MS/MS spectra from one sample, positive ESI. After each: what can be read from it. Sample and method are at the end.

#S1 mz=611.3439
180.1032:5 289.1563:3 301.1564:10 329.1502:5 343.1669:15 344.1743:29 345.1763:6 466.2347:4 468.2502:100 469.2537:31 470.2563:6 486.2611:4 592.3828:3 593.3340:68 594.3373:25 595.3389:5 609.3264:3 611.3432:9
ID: Ion C33H47N4O7+, likely [M+H]+ of C33H46N4O7; structure open. (p = 0.99). RT = 237 s.
Assigned peaks: m/z 180.1032 C10H14NO2+; m/z 301.1564 C17H21N2O3+; m/z 343.1669 C19H23N2O4+; m/z 344.1743 C16H26NO7+; m/z 466.2347 C26H32N3O5+; m/z 468.2502 C26H34N3O5+; m/z 486.2611 C26H36N3O6+; m/z 593.3340 C33H45N4O6+ (H2O lost); m/z 611.3432 C33H47N4O7+ (precursor)
Structure candidates for C33H46N4O7 [M+H]+, most likely first: CCC1C(C=C2NC(Cc3[nH]c(CC4NC(=O)C(C(C)O)=C4C)c(C)c3CCC(=O)O)=C(CCC(=O)O)C2C)NC(=O)C1C (6%); CC=C1C(O)NC(Cc2[nH]c(C=c3[nH]c(=C(O)C4NC(=O)C(C)C4CC)c(C)c3CCC(=O)O)c(CCC(=O)O)c2C)C1C (6%); not listed (88%)

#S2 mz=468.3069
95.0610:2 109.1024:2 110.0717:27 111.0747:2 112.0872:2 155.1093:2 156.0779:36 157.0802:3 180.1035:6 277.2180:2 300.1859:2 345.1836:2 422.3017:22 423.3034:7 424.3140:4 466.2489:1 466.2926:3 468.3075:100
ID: Ion C24H42N3O6+, likely [M+H]+ of C24H41N3O6; structure open. (p = 0.94). RT = 239 s.
Assigned peaks: m/z 95.0610 C5H7N2+; m/z 109.1024 C8H13+; m/z 110.0717 C5H8N3+; m/z 112.0872 C5H10N3+; m/z 156.0779 C6H10N3O2+; m/z 180.1035 C10H14NO2+; m/z 277.2180 C18H29O2+; m/z 422.3017 C23H40N3O4+ (CH2O2 lost); m/z 468.3075 C24H42N3O6+ (precursor)

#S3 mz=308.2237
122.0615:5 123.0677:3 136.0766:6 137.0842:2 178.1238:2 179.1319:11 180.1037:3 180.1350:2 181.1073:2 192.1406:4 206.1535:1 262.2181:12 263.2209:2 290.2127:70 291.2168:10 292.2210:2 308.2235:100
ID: Ion C18H30NO3+, likely [M+H]+ of C18H29NO3; structure open. Class: Pyridines and derivatives. (p = 1.00). RT = 249 s.
Assigned peaks: m/z 122.0615 C7H8NO+; m/z 136.0766 C8H10NO+; m/z 179.1319 C11H17NO+•; m/z 180.1037 C10H14NO2+; m/z 192.1406 C12H18NO+; m/z 262.2181 C17H28NO+ (CH2O2 lost); m/z 290.2127 C18H28NO2+ (H2O lost); m/z 308.2235 C18H30NO3+ (precursor)

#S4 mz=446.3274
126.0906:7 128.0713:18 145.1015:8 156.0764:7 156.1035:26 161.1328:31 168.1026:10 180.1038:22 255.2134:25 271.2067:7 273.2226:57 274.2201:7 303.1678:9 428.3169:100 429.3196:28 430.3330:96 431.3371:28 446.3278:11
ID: Ion formula C27H44NO4+; adduct and structure open. Class: Steroids and steroid derivatives. (p = 1.00). RT = 259 s.
Assigned peaks: m/z 128.0713 C6H10NO2+; m/z 145.1015 C11H13+; m/z 156.1035 C8H14NO2+; m/z 161.1328 C12H17+; m/z 168.1026 C9H14NO2+; m/z 180.1038 C10H14NO2+; m/z 255.2134 C19H27+; m/z 271.2067 C19H27O+; m/z 273.2226 C19H29O+; m/z 274.2201 C18H28NO+; m/z 428.3169 C27H42NO3+ (H2O lost); m/z 446.3278 C27H44NO4+ (precursor)

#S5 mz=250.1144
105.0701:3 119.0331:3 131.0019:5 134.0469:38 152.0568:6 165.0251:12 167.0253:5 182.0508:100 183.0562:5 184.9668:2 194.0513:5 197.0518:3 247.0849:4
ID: Ion C11H16N5S+, likely [M+H]+ of C11H15N5S; structure open. Class: Imidazopyrimidines. (p = 0.97). RT = 267 s.
Assigned peaks: m/z 134.0469 C5H4N5+; m/z 165.0251 C6H5N4S+ (C5H11N lost); m/z 182.0508 C6H8N5S+ (C5H8 lost); m/z 194.0513 C7H8N5S+ (C4H8 lost)
Structure candidates for C11H15N5S [M+H]+, most likely first: N-(3-methylbut-2-enyl)-2-methylsulfanyl-7H-purin-6-amine, CSc1nc(NCC=C(C)C)c2[nH]cnc2n1 (34%); not listed (66%)

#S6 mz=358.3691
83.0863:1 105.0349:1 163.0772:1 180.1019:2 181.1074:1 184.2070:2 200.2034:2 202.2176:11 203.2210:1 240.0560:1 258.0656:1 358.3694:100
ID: Ion formula C22H48NO2+; adduct and structure open. (p = 0.99). RT = 269 s.
Assigned peaks: m/z 83.0863 C6H11+; m/z 184.2070 C12H26N+; m/z 200.2034 C12H26NO+; m/z 202.2176 C12H28NO+; m/z 358.3694 C22H48NO2+ (precursor)
Structure candidates for C22H48NO2 [M]+, most likely first: C[N+](C)(CCCCCCCCCCO)CCCCCCCCCCO (in silico) (12%); CCCCCCCCC(O)C[N+](C)(C)CC(O)CCCCCCCC (in silico) (4%); not listed (84%)

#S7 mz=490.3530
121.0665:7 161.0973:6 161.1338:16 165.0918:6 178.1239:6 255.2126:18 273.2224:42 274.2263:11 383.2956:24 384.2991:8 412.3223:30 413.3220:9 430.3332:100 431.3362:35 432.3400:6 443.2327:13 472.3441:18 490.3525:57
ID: Ion C29H48NO5+, likely [M+H]+ of C29H47NO5; structure open. Class: Steroids and steroid derivatives. (p = 0.94). RT = 274 s.
Assigned peaks: m/z 121.0665 C8H9O+; m/z 161.0973 C11H13O+; m/z 161.1338 C12H17+; m/z 165.0918 C10H13O2+; m/z 178.1239 C11H16NO+; m/z 255.2126 C19H27+; m/z 273.2224 C19H29O+; m/z 383.2956 C26H39O2+; m/z 412.3223 C27H42NO2+ (C2H6O3 lost); m/z 430.3332 C27H44NO3+ (C2H4O2 lost); m/z 472.3441 C29H46NO4+ (H2O lost); m/z 490.3525 C29H48NO5+ (precursor)
Structure candidates for C29H47NO5 [M+H]+, most likely first: CC(=O)OC1CC(CO)CNC12OC1CC3C4CCC5CC(O)CCC5(C)C4CCC3(C)C1C2C (in silico) (15%); CC(=O)OC1CCC2(C)C(CCC3C2CCC2(C)C3CC3OC4(NCC(CO)CC4O)C(C)C32)C1 (in silico) (3%); not listed (82%)

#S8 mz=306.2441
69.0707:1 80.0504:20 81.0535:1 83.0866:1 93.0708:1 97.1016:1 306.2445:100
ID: Ion formula C19H32NO2+; adduct and structure open. (p = 1.00). RT = 276 s.
Assigned peaks: m/z 80.0504 C5H6N+; m/z 83.0866 C6H11+; m/z 306.2445 C19H32NO2+ (precursor)

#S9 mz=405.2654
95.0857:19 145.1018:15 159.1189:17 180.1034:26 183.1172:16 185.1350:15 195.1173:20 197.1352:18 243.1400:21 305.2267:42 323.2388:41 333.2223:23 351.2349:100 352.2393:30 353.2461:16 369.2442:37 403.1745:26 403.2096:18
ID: Tentative: 3a-7,12-diketo-cholanic-acid (C24H36O5, [M+H]+), CC(CCC(=O)O)C1CCC2C3C(=O)CC4CC(O)CCC4(C)C3CC(=O)C12C, or a close isomer. RT = 278 s.
Assigned peaks: m/z 145.1018 C11H13+; m/z 159.1189 C12H15+; m/z 183.1172 C14H15+; m/z 185.1350 C14H17+; m/z 195.1173 C15H15+; m/z 197.1352 C15H17+; m/z 243.1400 C16H19O2+; m/z 305.2267 C23H29+; m/z 323.2388 C23H31O+ (CH6O4 lost); m/z 333.2223 C24H29O+ (H8O4 lost); m/z 351.2349 C24H31O2+ (3 H2O lost); m/z 369.2442 C24H33O3+ (2 H2O lost)

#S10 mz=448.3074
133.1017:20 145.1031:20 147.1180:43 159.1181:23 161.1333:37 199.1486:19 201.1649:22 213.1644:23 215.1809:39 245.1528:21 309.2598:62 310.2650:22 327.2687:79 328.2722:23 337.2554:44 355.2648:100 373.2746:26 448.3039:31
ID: Ion C26H42NO5+, likely [M+H]+ of C26H41NO5; structure open. Class: Steroids and steroid derivatives. (p = 0.91). RT = 287 s.
Assigned peaks: m/z 133.1017 C10H13+; m/z 145.1031 C11H13+; m/z 147.1180 C11H15+; m/z 159.1181 C12H15+; m/z 161.1333 C12H17+; m/z 199.1486 C15H19+; m/z 201.1649 C15H21+; m/z 213.1644 C16H21+; m/z 215.1809 C16H23+; m/z 309.2598 C23H33+; m/z 327.2687 C23H35O+; m/z 337.2554 C24H33O+; m/z 355.2648 C24H35O2+ (C2H7NO3 lost); m/z 373.2746 C24H37O3+ (C2H5NO2 lost); m/z 448.3039 C26H42NO5+ (precursor)
Structure candidates for C26H41NO5 [M+H]+, most likely first: CC(CCC(=O)NCC(=O)O)C1CCC2C3CCC4CC(O)CCC4(C)C3CC(=O)C12C (in silico) (12%); not listed (88%)

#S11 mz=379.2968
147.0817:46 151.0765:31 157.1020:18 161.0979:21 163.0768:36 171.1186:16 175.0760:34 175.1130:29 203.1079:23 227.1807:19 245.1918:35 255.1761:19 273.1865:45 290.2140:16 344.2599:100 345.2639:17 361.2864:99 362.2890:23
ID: Ion C22H39N2O3+, likely [M+H]+ of C22H38N2O3; structure open. (p = 0.77). RT = 289 s.
Assigned peaks: m/z 147.0817 C10H11O+; m/z 151.0765 C9H11O2+; m/z 157.1020 C12H13+; m/z 161.0979 C11H13O+; m/z 163.0768 C10H11O2+; m/z 171.1186 C13H15+; m/z 175.0760 C11H11O2+; m/z 175.1130 C12H15O+; m/z 203.1079 C13H15O2+; m/z 245.1918 C17H25O+; m/z 290.2140 C18H28NO2+ (C4H11NO lost); m/z 344.2599 C22H34NO2+ (H2O + NH3 lost); m/z 361.2864 C22H37N2O2+ (H2O lost)

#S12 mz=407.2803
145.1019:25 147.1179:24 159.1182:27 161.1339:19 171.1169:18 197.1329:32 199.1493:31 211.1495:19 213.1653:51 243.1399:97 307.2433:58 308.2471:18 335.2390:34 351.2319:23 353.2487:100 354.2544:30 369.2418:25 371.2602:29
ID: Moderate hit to 3-alpha-7-beta-12-keto, CC(CCC(=O)O)C1CCC2C3C(O)CC4CC(O)CCC4(C)C3CC(=O)C12C; C24H38O5 as [M+H]+. The formula is firmer than the structure. RT = 293 s.
Assigned peaks: m/z 145.1019 C11H13+; m/z 147.1179 C11H15+; m/z 159.1182 C12H15+; m/z 161.1339 C12H17+; m/z 171.1169 C13H15+; m/z 197.1329 C15H17+; m/z 199.1493 C15H19+; m/z 211.1495 C16H19+; m/z 213.1653 C16H21+; m/z 307.2433 C23H31+; m/z 335.2390 C24H31O+ (H8O4 lost); m/z 353.2487 C24H33O2+ (3 H2O lost); m/z 371.2602 C24H35O3+ (2 H2O lost)

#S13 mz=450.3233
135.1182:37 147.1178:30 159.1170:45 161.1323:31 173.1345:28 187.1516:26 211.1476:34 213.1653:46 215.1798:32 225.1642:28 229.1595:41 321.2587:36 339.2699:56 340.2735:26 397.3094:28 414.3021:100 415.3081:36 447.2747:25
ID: Formula C26H43NO5, ion [M+H]+. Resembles glycodeoxycholic acid (CC(CCC(=O)NCC(=O)O)C1CCC2C3CCC4CC(O)CCC4(C)C3CC(O)C12C) but not peak for peak; possibly an isomer. Class: Lipids and lipid-like molecules / Steroids and steroid derivatives. RT = 299 s.
Assigned peaks: m/z 135.1182 C10H15+; m/z 147.1178 C11H15+; m/z 159.1170 C12H15+; m/z 173.1345 C13H17+; m/z 213.1653 C16H21+; m/z 215.1798 C16H23+; m/z 225.1642 C17H21+; m/z 229.1595 C16H21O+; m/z 321.2587 C24H33+; m/z 339.2699 C24H35O+; m/z 414.3021 C26H40NO3+ (2 H2O lost)

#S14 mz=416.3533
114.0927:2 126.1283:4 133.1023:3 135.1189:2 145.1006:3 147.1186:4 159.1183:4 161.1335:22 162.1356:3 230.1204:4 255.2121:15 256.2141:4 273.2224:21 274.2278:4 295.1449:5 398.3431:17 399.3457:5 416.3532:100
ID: C27H45NO2, [M+H]+: Tomatidine or an isomer (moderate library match). CC1CCC2(NC1)OC1CC3C4CCC5CC(O)CCC5(C)C4CCC3(C)C1C2C. Class: Steroids and steroid derivatives. RT = 300 s.
Assigned peaks: m/z 126.1283 C8H16N+; m/z 133.1023 C10H13+; m/z 135.1189 C10H15+; m/z 147.1186 C11H15+; m/z 159.1183 C12H15+; m/z 161.1335 C12H17+; m/z 255.2121 C19H27+; m/z 273.2224 C19H29O+; m/z 398.3431 C27H44NO+ (H2O lost); m/z 416.3532 C27H46NO2+ (precursor)

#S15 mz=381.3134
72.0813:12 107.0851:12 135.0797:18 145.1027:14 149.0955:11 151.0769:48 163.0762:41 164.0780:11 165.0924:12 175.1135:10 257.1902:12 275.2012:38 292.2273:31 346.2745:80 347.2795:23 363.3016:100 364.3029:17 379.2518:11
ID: Tentative composition C22H41N2O3+. (p = 0.55). RT = 306 s.
Assigned peaks: m/z 72.0813 C4H10N+; m/z 107.0851 C8H11+; m/z 145.1027 C11H13+; m/z 151.0769 C9H11O2+; m/z 163.0762 C10H11O2+; m/z 165.0924 C10H13O2+; m/z 175.1135 C12H15O+; m/z 292.2273 C18H30NO2+ (C4H11NO lost); m/z 346.2745 C22H36NO2+ (H2O + NH3 lost); m/z 363.3016 C22H39N2O2+ (H2O lost)

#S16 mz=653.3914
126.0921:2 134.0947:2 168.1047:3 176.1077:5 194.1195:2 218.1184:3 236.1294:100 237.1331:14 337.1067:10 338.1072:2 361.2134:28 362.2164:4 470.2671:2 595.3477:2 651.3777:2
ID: Not annotated. RT = 309 s

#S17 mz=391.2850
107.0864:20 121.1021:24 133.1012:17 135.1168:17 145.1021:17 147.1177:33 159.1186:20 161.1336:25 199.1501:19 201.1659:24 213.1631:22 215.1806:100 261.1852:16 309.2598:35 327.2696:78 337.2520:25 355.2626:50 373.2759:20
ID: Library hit: 12-Ketolithocholic acid; C24H38O4; [M+H]+; CC(CCC(=O)O)C1CCC2C3CCC4CC(O)CCC4(C)C3CC(=O)C12C. Stereochemistry is not determined. (Steroids and steroid derivatives). RT = 317 s.
Assigned peaks: m/z 107.0864 C8H11+; m/z 121.1021 C9H13+; m/z 133.1012 C10H13+; m/z 135.1168 C10H15+; m/z 145.1021 C11H13+; m/z 147.1177 C11H15+; m/z 159.1186 C12H15+; m/z 161.1336 C12H17+; m/z 199.1501 C15H19+; m/z 201.1659 C15H21+; m/z 215.1806 C16H23+; m/z 261.1852 C17H25O2+; m/z 309.2598 C23H33+ (CH6O4 lost); m/z 327.2696 C23H35O+ (CH2O2 + H2O lost); m/z 373.2759 C24H37O3+ (H2O lost)

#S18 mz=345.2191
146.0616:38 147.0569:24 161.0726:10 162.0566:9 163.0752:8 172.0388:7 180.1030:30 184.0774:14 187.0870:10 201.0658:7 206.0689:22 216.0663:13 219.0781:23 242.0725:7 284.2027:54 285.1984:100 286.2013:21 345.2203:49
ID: Ion C20H29N2O3+, likely [M+H]+ of C20H28N2O3; structure open. (p = 0.84). RT = 319 s.
Assigned peaks: m/z 146.0616 C9H8NO+; m/z 147.0569 C8H7N2O+; m/z 161.0726 C9H9N2O+; m/z 162.0566 C9H8NO2+; m/z 180.1030 C10H14NO2+; m/z 184.0774 C12H10NO+; m/z 187.0870 C11H11N2O+; m/z 201.0658 C11H9N2O2+; m/z 206.0689 C10H10N2O3+•; m/z 216.0663 C12H10NO3+; m/z 219.0781 C11H11N2O3+; m/z 284.2027 C19H26NO+ (CH3NO2 lost); m/z 285.1984 C18H25N2O+ (C2H4O2 lost); m/z 345.2203 C20H29N2O3+ (precursor)

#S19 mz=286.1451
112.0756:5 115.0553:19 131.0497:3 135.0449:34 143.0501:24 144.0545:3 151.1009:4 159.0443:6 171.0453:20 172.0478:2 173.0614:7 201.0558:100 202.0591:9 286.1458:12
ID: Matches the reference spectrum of Piperine. Formula C17H19NO3, ion [M+H]+, structure O=C(C=CC=Cc1ccc2c(c1)OCO2)N1CCCCC1. Class: Alkaloids and derivatives. RT = 329 s.
Assigned peaks: m/z 112.0756 C6H10NO+ (*C(=O)N1CCCCC1); m/z 115.0553 C9H7+; m/z 131.0497 C9H7O+; m/z 135.0449 C8H7O2+; m/z 143.0501 C10H7O+; m/z 159.0443 C10H7O2+; m/z 171.0453 C11H7O2+; m/z 173.0614 C11H9O2+ (*C=CC=Cc1ccc2c(c1)OCO2); m/z 201.0558 C12H9O3+ (*C(=O)C=CC=Cc1ccc2c(c1)OCO2); m/z 286.1458 C17H20NO3+ (precursor)

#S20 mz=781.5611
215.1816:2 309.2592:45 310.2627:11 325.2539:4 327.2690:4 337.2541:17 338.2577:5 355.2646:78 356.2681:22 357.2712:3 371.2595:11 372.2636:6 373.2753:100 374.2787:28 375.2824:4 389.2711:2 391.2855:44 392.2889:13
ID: Ion formula C48H77O8+; adduct and structure open. Class: Steroids and steroid derivatives. (p = 1.00). RT = 340 s.
Assigned peaks: m/z 309.2592 C23H33+; m/z 337.2541 C24H33O+; m/z 355.2646 C24H35O2+; m/z 371.2595 C24H35O3+; m/z 373.2753 C24H37O3+; m/z 391.2855 C24H39O4+

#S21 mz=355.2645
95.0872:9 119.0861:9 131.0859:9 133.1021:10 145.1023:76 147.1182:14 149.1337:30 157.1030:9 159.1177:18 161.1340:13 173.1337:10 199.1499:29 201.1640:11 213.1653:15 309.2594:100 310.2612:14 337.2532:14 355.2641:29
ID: Ion formula C24H35O2+; adduct and structure open. Possibly formed in the source. (p = 1.00) Co-elutes with S20, which gives this ion as a fragment: possibly formed in the source. RT = 340 s.
Assigned peaks: m/z 95.0872 C7H11+; m/z 119.0861 C9H11+; m/z 131.0859 C10H11+; m/z 133.1021 C10H13+; m/z 145.1023 C11H13+; m/z 147.1182 C11H15+; m/z 149.1337 C11H17+; m/z 157.1030 C12H13+; m/z 159.1177 C12H15+; m/z 161.1340 C12H17+; m/z 173.1337 C13H17+; m/z 199.1499 C15H19+; m/z 201.1640 C15H21+; m/z 213.1653 C16H21+; m/z 309.2594 C23H33+ (CH2O2 lost); m/z 337.2532 C24H33O+ (H2O lost); m/z 355.2641 C24H35O2+ (precursor)

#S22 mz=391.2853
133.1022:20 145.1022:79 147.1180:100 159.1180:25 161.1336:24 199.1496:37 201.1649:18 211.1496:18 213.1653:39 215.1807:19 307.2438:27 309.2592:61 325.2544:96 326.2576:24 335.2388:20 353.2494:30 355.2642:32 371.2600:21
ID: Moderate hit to 12-Ketolithocholic acid, CC(CCC(=O)O)C1CCC2C3CCC4CC(O)CCC4(C)C3CC(=O)C12C; C24H38O4 as [M+H]+. The formula is firmer than the structure. Compound class: Lipids and lipid-like molecules > Steroids and steroid derivatives. RT = 341 s.
Assigned peaks: m/z 133.1022 C10H13+; m/z 145.1022 C11H13+; m/z 147.1180 C11H15+; m/z 159.1180 C12H15+; m/z 161.1336 C12H17+; m/z 199.1496 C15H19+; m/z 201.1649 C15H21+; m/z 213.1653 C16H21+; m/z 215.1807 C16H23+; m/z 309.2592 C23H33+ (CH6O4 lost); m/z 355.2642 C24H35O2+ (2 H2O lost)

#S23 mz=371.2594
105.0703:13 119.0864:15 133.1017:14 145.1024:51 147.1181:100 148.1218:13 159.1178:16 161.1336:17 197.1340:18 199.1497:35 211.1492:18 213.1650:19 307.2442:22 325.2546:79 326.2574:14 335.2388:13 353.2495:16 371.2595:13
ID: Ion formula C24H35O3+; adduct and structure open. Class: Steroids and steroid derivatives. (p = 1.00) Co-elutes with S22, which gives this ion as a fragment: possibly formed in the source. RT = 342 s.
Assigned peaks: m/z 105.0703 C8H9+; m/z 119.0864 C9H11+; m/z 133.1017 C10H13+; m/z 145.1024 C11H13+; m/z 147.1181 C11H15+; m/z 159.1178 C12H15+; m/z 161.1336 C12H17+; m/z 197.1340 C15H17+; m/z 199.1497 C15H19+; m/z 211.1492 C16H19+; m/z 213.1650 C16H21+; m/z 307.2442 C23H31+ (CH2O2 + H2O lost); m/z 325.2546 C23H33O+ (CH2O2 lost); m/z 335.2388 C24H31O+ (2 H2O lost); m/z 353.2495 C24H33O2+ (H2O lost); m/z 371.2595 C24H35O3+ (precursor)

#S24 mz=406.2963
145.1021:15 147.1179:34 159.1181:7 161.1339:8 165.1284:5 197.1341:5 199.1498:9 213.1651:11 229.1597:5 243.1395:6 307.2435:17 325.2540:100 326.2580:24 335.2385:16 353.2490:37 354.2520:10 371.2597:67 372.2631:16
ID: Ion C24H40NO4+, likely [M+NH4]+ of C24H36O4; structure open. (p = 0.97). RT = 343 s.
Assigned peaks: m/z 145.1021 C11H13+; m/z 147.1179 C11H15+; m/z 159.1181 C12H15+; m/z 161.1339 C12H17+; m/z 165.1284 C11H17O+; m/z 197.1341 C15H17+; m/z 199.1498 C15H19+; m/z 213.1651 C16H21+; m/z 229.1597 C16H21O+; m/z 307.2435 C23H31+ (CH9NO4 lost); m/z 325.2540 C23H33O+ (CH7NO3 lost); m/z 335.2385 C24H31O+ (H9NO3 lost); m/z 353.2490 C24H33O2+ (2 H2O + NH3 lost); m/z 371.2597 C24H35O3+ (H2O + NH3 lost)
Structure candidates for C24H36O4 [M+NH4]+, most likely first: 3,12-Diketocholanic acid, CC(CCC(=O)O)C1CCC2C3CCC4CC(=O)CCC4(C)C3CC(=O)C12C (45%); 3,7-Diketocholanic acid, CC(CCC(=O)O)C1CCC2C3C(=O)CC4CC(=O)CCC4(C)C3CCC12C (7%); not listed (48%)

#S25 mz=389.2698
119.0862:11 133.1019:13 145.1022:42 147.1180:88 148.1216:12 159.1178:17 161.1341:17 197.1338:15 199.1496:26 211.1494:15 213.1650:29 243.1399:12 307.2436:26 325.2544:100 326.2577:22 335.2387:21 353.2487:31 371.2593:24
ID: Ion formula C24H37O4+; adduct and structure open. Class: Steroids and steroid derivatives. (p = 1.00). RT = 344 s.
Assigned peaks: m/z 119.0862 C9H11+; m/z 133.1019 C10H13+; m/z 145.1022 C11H13+; m/z 147.1180 C11H15+; m/z 159.1178 C12H15+; m/z 161.1341 C12H17+; m/z 197.1338 C15H17+; m/z 199.1496 C15H19+; m/z 211.1494 C16H19+; m/z 213.1650 C16H21+; m/z 243.1399 C16H19O2+; m/z 307.2436 C23H31+ (CH6O4 lost); m/z 325.2544 C23H33O+ (CH2O2 + H2O lost); m/z 335.2387 C24H31O+ (3 H2O lost); m/z 353.2487 C24H33O2+ (2 H2O lost); m/z 371.2593 C24H35O3+ (H2O lost)

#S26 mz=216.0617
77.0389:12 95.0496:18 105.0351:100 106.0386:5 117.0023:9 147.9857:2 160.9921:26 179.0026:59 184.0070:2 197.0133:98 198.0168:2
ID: Unassigned. RT = 361 s

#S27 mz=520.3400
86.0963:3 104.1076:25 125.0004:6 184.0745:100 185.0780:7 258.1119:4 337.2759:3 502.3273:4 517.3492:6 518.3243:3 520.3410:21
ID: Fragments are those of a lysophosphatidylcholine. Mass fits LPC 18:2, C26H50NO7P, as [M+H]+. Double-bond position and branching are not determined. RT = 375 s.
Assigned peaks: m/z 104.1076 C5H14NO+; m/z 125.0004 C2H6O4P+; m/z 184.0745 C5H15NO4P+; m/z 520.3410 C26H51NO7P+ (precursor)

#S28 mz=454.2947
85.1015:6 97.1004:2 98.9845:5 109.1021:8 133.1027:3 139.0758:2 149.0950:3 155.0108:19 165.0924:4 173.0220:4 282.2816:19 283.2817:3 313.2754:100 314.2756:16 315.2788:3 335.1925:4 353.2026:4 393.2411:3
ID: Level 3: LPE 16:0 | C21H44NO7P | [M+H]+. The spectrum gives chain length, not branching or attachment site. RT = 387 s.
Assigned peaks: m/z 85.1015 C6H13+; m/z 98.9845 H4O4P+; m/z 109.1021 C8H13+; m/z 155.0108 C3H8O5P+; m/z 282.2816 C18H36NO+; m/z 313.2754 C19H37O3+

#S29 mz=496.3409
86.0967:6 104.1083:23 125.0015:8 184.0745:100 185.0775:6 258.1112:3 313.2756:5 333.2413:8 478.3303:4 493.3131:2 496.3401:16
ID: Lipid: LPC 16:0 (C24H50NO7P, [M+H]+). Branching and the place of the chain on the backbone are not determined. RT = 388 s.
Assigned peaks: m/z 86.0967 C5H12N+; m/z 104.1083 C5H14NO+; m/z 125.0015 C2H6O4P+; m/z 184.0745 C5H15NO4P+; m/z 313.2756 C19H37O3+; m/z 496.3401 C24H51NO7P+ (precursor)

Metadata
Organism or sample type: Homo sapiens
MS platform: impact
Preparation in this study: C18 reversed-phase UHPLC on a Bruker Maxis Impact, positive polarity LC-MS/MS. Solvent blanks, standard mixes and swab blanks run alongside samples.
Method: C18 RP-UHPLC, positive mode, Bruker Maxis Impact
Material: Stool
Title: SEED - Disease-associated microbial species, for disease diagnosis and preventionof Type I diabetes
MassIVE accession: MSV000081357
